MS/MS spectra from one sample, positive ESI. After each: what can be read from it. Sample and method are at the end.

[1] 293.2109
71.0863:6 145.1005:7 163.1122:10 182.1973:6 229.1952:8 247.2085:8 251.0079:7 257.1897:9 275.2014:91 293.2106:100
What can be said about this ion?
Likely formula C18H28O3 ([M+H]+, ion C18H29O3+). It comes off at 4.2 min.
Candidates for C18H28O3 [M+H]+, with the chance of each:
  FA 18:4+1O, CCC=CCC1C(=O)C=CC1CCCCCCCC(=O)O 0.08
  not listed 0.92
Assigned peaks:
  71.0863 C5H11+
  163.1122 C11H15O+
  229.1952 C17H25+
  257.1897 C18H25O+
  275.2014 C18H27O2+
  293.2106 C18H29O3+ (precursor)

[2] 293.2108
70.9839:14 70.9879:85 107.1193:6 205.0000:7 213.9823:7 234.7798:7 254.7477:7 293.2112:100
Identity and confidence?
Unknown. It comes off at 7.8 min.

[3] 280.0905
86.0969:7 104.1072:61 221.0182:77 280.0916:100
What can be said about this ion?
C8H20NO6P, seen as [M+Na]+; assigned to Glycero-3-phosphocholine, C[N+](C)(C)CCOP(=O)([O-])OCC(O)CO. Class: Glycerophospholipids. It comes off at 1.1 min.
Candidates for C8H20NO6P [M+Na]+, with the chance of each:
  Glycero-3-phosphocholine, C[N+](C)(C)CCOP(=O)([O-])OCC(O)CO 0.98
  not listed 0.02
Assigned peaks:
  86.0969 C5H12N+
  104.1072 C5H14NO+ choline
  221.0182 C5H11NaO6P+
  280.0916 C8H20NNaO6P+ (precursor)

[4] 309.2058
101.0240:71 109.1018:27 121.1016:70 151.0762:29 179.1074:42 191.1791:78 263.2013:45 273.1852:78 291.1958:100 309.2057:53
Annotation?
The ion is C18H29O4+. It comes off at 7.5 min.
Assigned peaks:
  101.0240 C4H5O3+
  109.1018 C8H13+
  121.1016 C9H13+
  151.0762 C9H11O2+
  179.1074 C11H15O2+
  191.1791 C14H23+
  263.2013 C17H27O2+
  273.1852 C18H25O2+
  291.1958 C18H27O3+
  309.2057 C18H29O4+ (precursor)

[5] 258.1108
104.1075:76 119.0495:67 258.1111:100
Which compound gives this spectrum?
The ion is C8H21NO6P+. It comes off at 2.5 min.
Assigned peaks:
  104.1075 C5H14NO+
  119.0495 C8H7O+
  258.1111 C8H21NO6P+ (precursor)

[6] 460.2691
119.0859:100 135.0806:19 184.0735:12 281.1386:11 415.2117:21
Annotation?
Precursor ion composition C26H38NO6+; no structure assigned. It comes off at 4.8 min.
Assigned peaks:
  119.0859 C9H11+
  135.0806 C9H11O+
  281.1386 C15H21O5+
  415.2117 C24H31O6+

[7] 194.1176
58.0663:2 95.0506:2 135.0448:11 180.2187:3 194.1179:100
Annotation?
The ion is C11H16NO2+. It comes off at 7.1 min.
Assigned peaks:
  135.0448 C8H7O2+
  194.1179 C11H16NO2+ (precursor)

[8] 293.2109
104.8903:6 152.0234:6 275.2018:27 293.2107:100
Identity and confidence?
The ion is C18H29O3+. It comes off at 4.9 min.
Assigned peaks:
  275.2018 C18H27O2+
  293.2107 C18H29O3+ (precursor)

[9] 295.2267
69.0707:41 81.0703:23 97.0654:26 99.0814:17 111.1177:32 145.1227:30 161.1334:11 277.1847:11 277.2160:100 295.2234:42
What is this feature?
The ion is C18H31O3+. It comes off at 6.6 min.
Assigned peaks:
  69.0707 C5H9+
  81.0703 C6H9+
  97.0654 C6H9O+
  99.0814 C6H11O+
  111.1177 C8H15+
  145.1227 C8H17O2+
  161.1334 C12H17+
  277.2160 C18H29O2+

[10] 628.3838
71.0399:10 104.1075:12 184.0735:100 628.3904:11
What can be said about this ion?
No confident match or formula. It comes off at 2.5 min.

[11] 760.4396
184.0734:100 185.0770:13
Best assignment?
No annotation. It comes off at 5.0 min.

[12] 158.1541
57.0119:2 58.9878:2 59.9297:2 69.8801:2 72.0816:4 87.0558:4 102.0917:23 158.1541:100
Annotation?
Likely formula C9H19NO ([M+H]+, ion C9H20NO+). It comes off at 0.0 min.
Assigned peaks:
  72.0816 C4H10N+
  102.0917 C5H12NO+
  158.1541 C9H20NO+ (precursor)

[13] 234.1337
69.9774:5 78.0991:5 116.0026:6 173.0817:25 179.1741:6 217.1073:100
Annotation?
The ion is C10H20NO5+. It comes off at 0.9 min.
Candidates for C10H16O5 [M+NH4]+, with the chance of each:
  Lactone G (AA-DEG), O=C1CCCCC(=O)OCCOCCO1 0.17
  not listed 0.83
Assigned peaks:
  173.0817 C8H13O4+
  217.1073 C10H17O5+

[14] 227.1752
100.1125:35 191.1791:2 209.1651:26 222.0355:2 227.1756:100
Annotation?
Likely formula C12H22N2O2 ([M+H]+, ion C12H23N2O2+). It comes off at 3.8 min.
Assigned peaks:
  100.1125 C6H14N+
  209.1651 C12H21N2O+
  227.1756 C12H23N2O2+ (precursor)

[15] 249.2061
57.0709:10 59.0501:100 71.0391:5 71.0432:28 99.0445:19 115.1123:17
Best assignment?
Likely formula C13H28O4 ([M+H]+, ion C13H29O4+). Class: Organooxygen compounds. It comes off at 2.9 min.
Candidates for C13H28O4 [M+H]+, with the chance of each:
  Tri(propylene glycol) butyl ether, CCCCOCC(C)OCC(C)OCC(C)O 0.11
  2-[2-(2-butoxypropoxy)propoxy]propan-1-ol, CCCCOC(C)COC(C)COC(C)CO 0.04
  3-[3-(3-butoxypropoxy)propoxy]propan-1-ol, CCCCOCCCOCCCOCCCO 0.03
  not listed 0.82
Assigned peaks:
  57.0709 C4H9+
  59.0501 C3H7O+
  99.0445 C5H7O2+
  115.1123 C7H15O+

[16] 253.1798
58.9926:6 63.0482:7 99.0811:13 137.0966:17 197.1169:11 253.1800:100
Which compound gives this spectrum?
The ion is C15H25O3+. It comes off at 6.2 min.
Assigned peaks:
  99.0811 C6H11O+
  137.0966 C9H13O+
  197.1169 C11H17O3+
  253.1800 C15H25O3+ (precursor)

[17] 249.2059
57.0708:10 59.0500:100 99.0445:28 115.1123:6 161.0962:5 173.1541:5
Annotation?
Likely formula C13H28O4 ([M+H]+, ion C13H29O4+). Class: Organooxygen compounds. It comes off at 2.6 min.
Candidates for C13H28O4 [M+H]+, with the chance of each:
  Tri(propylene glycol) butyl ether, CCCCOCC(C)OCC(C)OCC(C)O 0.11
  2-[2-(2-butoxypropoxy)propoxy]propan-1-ol, CCCCOC(C)COC(C)COC(C)CO 0.04
  3-[3-(3-butoxypropoxy)propoxy]propan-1-ol, CCCCOCCCOCCCOCCCO 0.03
  not listed 0.82
Assigned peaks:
  57.0708 C4H9+
  59.0500 C3H7O+
  99.0445 C5H7O2+
  115.1123 C7H15O+
  173.1541 C10H21O2+

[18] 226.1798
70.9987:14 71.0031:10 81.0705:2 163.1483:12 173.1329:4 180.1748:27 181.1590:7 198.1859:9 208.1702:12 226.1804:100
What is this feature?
The ion is C13H24NO2+. It comes off at 2.1 min.
Candidates, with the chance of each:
  13-amino-13-oxotridecanoic acid, NC(=O)CCCCCCCCCCCC(=O)O as [M+H-H2O]+ (in silico) 0.10
  azacyclotetradecane-2,14-dione, O=C1CCCCCCCCCCCC(=O)N1 as [M+H]+ 0.07
  not listed 0.83
Assigned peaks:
  81.0705 C6H9+
  163.1483 C12H19+
  173.1329 C13H17+
  180.1748 C12H22N+
  181.1590 C12H21O+
  198.1859 C12H24NO+
  208.1702 C13H22NO+
  226.1804 C13H24NO2+ (precursor)

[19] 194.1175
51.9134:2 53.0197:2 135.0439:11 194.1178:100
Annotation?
The ion is C11H16NO2+. It comes off at 5.2 min.
Assigned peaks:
  135.0439 C8H7O2+
  194.1178 C11H16NO2+ (precursor)

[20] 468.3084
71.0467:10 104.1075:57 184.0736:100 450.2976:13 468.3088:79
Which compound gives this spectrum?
[M+H]+ of LPC 14:0, C22H46NO7P (rule-based lipid annotation). It comes off at 8.5 min.
Assigned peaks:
  104.1075 C5H14NO+
  450.2976 C22H45NO6P+
  468.3088 C22H47NO7P+ (precursor)

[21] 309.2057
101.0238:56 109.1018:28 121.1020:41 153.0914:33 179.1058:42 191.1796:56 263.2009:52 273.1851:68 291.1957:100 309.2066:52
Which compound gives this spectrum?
The ion is C18H29O4+. It comes off at 7.8 min.
Assigned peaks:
  101.0238 C4H5O3+
  109.1018 C8H13+
  121.1020 C9H13+
  153.0914 C9H13O2+
  191.1796 C14H23+
  263.2009 C17H27O2+
  273.1851 C18H25O2+
  291.1957 C18H27O3+
  309.2066 C18H29O4+ (precursor)

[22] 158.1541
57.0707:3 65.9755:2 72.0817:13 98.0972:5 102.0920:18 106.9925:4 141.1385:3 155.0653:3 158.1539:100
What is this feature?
Likely formula C9H19NO ([M+H]+, ion C9H20NO+). It comes off at 0.9 min.
Candidates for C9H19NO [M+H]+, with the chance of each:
  N,N-dibutylformamide, CCCCN(C=O)CCCC 0.14
  3-methyl-N-(2-methylpropyl)butanamide, CC(C)CNC(=O)CC(C)C 0.04
  not listed 0.82
Assigned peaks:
  57.0707 C4H9+
  72.0817 C4H10N+
  98.0972 C6H12N+
  102.0920 C5H12NO+
  158.1539 C9H20NO+ (precursor)

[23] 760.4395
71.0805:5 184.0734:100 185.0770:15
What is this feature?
Unassigned. It comes off at 3.6 min.

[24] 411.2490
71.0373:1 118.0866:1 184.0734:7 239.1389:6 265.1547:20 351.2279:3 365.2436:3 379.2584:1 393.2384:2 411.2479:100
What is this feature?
C21H35N2O6+ fits the precursor and fragments; [M+H]+ of C21H34N2O6. Structure not assigned. It comes off at 2.1 min.
Assigned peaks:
  118.0866 C5H12NO2+
  239.1389 C12H19N2O3+
  265.1547 C14H21N2O3+
  351.2279 C19H31N2O4+
  365.2436 C20H33N2O4+
  393.2384 C21H33N2O5+
  411.2479 C21H35N2O6+ (precursor)

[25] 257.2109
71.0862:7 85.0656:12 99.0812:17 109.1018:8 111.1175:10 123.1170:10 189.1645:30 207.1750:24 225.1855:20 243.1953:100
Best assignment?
The ion is C15H29O3+. Class: Fatty Acyls. It comes off at 8.3 min.
Assigned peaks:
  71.0862 C5H11+
  85.0656 C5H9O+
  99.0812 C6H11O+
  109.1018 C8H13+
  111.1175 C8H15+
  123.1170 C9H15+
  189.1645 C14H21+
  207.1750 C14H23O+
  225.1855 C14H25O2+
  243.1953 C14H27O3+

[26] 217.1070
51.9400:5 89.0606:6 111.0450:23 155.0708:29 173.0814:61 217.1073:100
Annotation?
The ion is C10H17O5+. It comes off at 7.6 min.
Candidates, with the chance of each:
  bis(2-hydroxyethyl) hexanedioate, O=C(CCCCC(=O)OCCO)OCCO as [M+H-H2O]+ 0.14
  Lactone G (AA-DEG), O=C1CCCCC(=O)OCCOCCO1 as [M+H]+ 0.14
  6-[2-(2-hydroxyethoxy)ethoxy]-6-oxohexanoic acid, O=C(O)CCCCC(=O)OCCOCCO as [M+H-H2O]+ 0.10
  not listed 0.62
Assigned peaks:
  89.0606 C4H9O2+
  111.0450 C6H7O2+
  155.0708 C8H11O3+
  173.0814 C8H13O4+
  217.1073 C10H17O5+ (precursor)

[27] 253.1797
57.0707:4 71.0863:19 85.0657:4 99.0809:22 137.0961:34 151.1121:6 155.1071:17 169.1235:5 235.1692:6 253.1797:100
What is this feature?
The ion is C15H25O3+. It comes off at 7.3 min.
Assigned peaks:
  57.0707 C4H9+
  71.0863 C5H11+
  85.0657 C5H9O+
  99.0809 C6H11O+
  137.0961 C9H13O+
  151.1121 C10H15O+
  155.1071 C9H15O2+
  169.1235 C10H17O2+
  235.1692 C15H23O2+
  253.1797 C15H25O3+ (precursor)

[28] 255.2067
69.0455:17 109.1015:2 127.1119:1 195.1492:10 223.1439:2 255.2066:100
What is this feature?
The ion is C14H27N2O2+. Another ion of the same compound would help confirm this. It comes off at 1.3 min.
Assigned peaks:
  69.0455 C3H5N2+
  109.1015 C8H13+
  127.1119 C8H15O+
  195.1492 C11H19N2O+
  255.2066 C14H27N2O2+ (precursor)

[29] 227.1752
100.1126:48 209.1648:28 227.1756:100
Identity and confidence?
The ion is C12H23N2O2+. It comes off at 6.0 min.
Assigned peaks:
  100.1126 C6H14N+
  209.1648 C12H21N2O+
  227.1756 C12H23N2O2+ (precursor)

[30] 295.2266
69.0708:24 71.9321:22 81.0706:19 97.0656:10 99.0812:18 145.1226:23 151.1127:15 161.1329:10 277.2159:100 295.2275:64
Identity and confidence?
The ion is C18H31O3+. It comes off at 7.3 min.
Assigned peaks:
  69.0708 C5H9+
  81.0706 C6H9+
  97.0656 C6H9O+
  99.0812 C6H11O+
  145.1226 C8H17O2+
  151.1127 C10H15O+
  161.1329 C12H17+
  277.2159 C18H29O2+
  295.2275 C18H31O3+ (precursor)

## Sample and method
Instrument: Q Exactive
Run type: standard
Material: lipid standard mix
Method: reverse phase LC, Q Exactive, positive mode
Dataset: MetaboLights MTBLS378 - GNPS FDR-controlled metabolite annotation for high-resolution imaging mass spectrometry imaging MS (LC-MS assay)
